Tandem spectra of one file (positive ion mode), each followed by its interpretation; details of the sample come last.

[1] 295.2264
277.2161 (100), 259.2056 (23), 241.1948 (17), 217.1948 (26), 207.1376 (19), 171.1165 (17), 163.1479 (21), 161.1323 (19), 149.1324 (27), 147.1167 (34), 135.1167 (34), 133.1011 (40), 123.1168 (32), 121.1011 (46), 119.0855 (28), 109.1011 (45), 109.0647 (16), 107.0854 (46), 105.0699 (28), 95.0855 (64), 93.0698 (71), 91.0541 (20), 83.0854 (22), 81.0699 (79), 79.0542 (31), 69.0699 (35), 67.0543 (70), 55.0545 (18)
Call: Composition C18H31O3+; not identified further. RT 324 s.
Assigned peaks: 277.2161: C18H29O2+ (loss of H2O); 259.2056: C18H27O+ (loss of 2 H2O); 241.1948: C18H25+ (loss of 3 H2O); 217.1948: C16H25+ (loss of C2H6O3); 207.1376: C13H19O2+ (loss of C5H12O); 163.1479: C12H19+; 161.1323: C12H17+; 149.1324: C11H17+; 147.1167: C11H15+; 135.1167: C10H15+; 123.1168: C9H15+; 119.0855: C9H11+; 109.1011: C8H13+; 109.0647: C7H9O+; 107.0854: C8H11+; 105.0699: C8H9+; 95.0855: C7H11+; 93.0698: C7H9+; 91.0541: C7H7+; 83.0854: C6H11+; 81.0699: C6H9+; 79.0542: C6H7+; 69.0699: C5H9+; 67.0543: C5H7+; 55.0545: C4H7+

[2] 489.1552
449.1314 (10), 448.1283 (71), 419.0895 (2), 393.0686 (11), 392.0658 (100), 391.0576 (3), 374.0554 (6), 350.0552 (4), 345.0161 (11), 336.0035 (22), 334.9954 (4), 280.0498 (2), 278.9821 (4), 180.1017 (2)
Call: No annotation. RT 324 s.

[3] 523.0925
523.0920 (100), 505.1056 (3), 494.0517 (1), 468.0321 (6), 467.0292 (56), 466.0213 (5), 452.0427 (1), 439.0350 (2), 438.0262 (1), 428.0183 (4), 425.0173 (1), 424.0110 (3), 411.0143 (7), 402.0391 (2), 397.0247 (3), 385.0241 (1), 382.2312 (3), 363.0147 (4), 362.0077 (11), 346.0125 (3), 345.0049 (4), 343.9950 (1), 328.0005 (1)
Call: Unknown. RT 325 s.

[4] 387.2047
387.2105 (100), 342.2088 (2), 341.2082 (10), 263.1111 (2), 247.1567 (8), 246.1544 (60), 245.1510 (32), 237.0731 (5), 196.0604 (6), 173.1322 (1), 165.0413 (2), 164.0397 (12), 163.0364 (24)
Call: Not annotated. RT 325 s.

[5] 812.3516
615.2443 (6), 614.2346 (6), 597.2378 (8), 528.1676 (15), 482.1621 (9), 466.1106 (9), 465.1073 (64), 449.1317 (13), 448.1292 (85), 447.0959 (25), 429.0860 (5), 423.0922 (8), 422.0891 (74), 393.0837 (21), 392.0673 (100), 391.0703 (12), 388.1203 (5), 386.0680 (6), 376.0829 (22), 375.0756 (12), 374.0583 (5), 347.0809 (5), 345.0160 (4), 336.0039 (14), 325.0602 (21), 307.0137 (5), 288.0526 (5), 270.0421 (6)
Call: No annotation. RT 326 s.

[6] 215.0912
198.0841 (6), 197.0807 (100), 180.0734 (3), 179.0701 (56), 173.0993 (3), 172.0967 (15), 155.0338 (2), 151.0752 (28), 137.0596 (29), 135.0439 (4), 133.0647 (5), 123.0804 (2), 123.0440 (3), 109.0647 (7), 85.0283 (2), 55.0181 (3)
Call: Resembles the [M+H]+ spectrum of Divaric acid (CCCc1cc(O)cc(O)c1C(=O)O, m/z 197.0808); the precursor differs by +H2O. Ion formula C10H15O5+. The scaffold is a hypothesis. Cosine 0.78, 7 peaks. RT 327 s.
Assigned peaks: 197.0807: C10H13O4+ (loss of H2O); 179.0701: C10H11O3+ (loss of 2 H2O); 151.0752: C9H11O2+ (loss of CH2O2 + H2O); 133.0647: C9H9O+ (loss of CH6O4); 123.0804: C8H11O+ (loss of C2H4O4); 123.0440: C7H7O2+ (loss of C3H8O3); 109.0647: C7H9O+

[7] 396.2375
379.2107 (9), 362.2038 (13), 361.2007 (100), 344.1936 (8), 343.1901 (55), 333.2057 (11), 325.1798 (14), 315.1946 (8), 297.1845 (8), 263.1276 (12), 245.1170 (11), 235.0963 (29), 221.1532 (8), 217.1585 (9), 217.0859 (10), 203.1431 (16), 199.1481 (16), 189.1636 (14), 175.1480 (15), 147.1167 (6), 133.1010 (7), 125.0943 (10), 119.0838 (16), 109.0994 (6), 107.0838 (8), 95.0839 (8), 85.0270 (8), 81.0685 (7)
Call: C21H34NO6+; most likely C21H30O6 as [M+NH4]+. No structure assigned. RT 327 s.
Assigned peaks: 379.2107: C21H31O6+ (loss of NH3); 361.2007: C21H29O5+ (loss of H2O + NH3); 343.1901: C21H27O4+ (loss of 2 H2O + NH3); 333.2057: C20H29O4+ (loss of CH5NO2); 325.1798: C21H25O3+ (loss of H9NO3); 315.1946: C20H27O3+ (loss of CH7NO3); 297.1845: C20H25O2+ (loss of CH9NO4); 263.1276: C15H19O4+; 235.0963: C13H15O4+; 221.1532: C14H21O2+; 217.1585: C15H21O+; 217.0859: C13H13O3+; 203.1431: C14H19O+; 199.1481: C15H19+; 189.1636: C14H21+; 175.1480: C13H19+; 147.1167: C11H15+

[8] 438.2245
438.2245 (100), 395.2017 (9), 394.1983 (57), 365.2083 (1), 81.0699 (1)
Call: C24H33NNaO5+; most likely C24H33NO5 as [M+Na]+. No structure assigned. RT 328 s.
Assigned peaks: 438.2245: precursor; 394.1983: C22H29NNaO4+ (loss of C2H4O)

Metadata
Sample origin: Alternaria
Instrument: Q Exactive
Method: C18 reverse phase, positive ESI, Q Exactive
Material: fungal culture extract
Time: 3 weeks
Extract: ethyl acetate
Project: Chemical and Genetic Fungal Diversity
Accession: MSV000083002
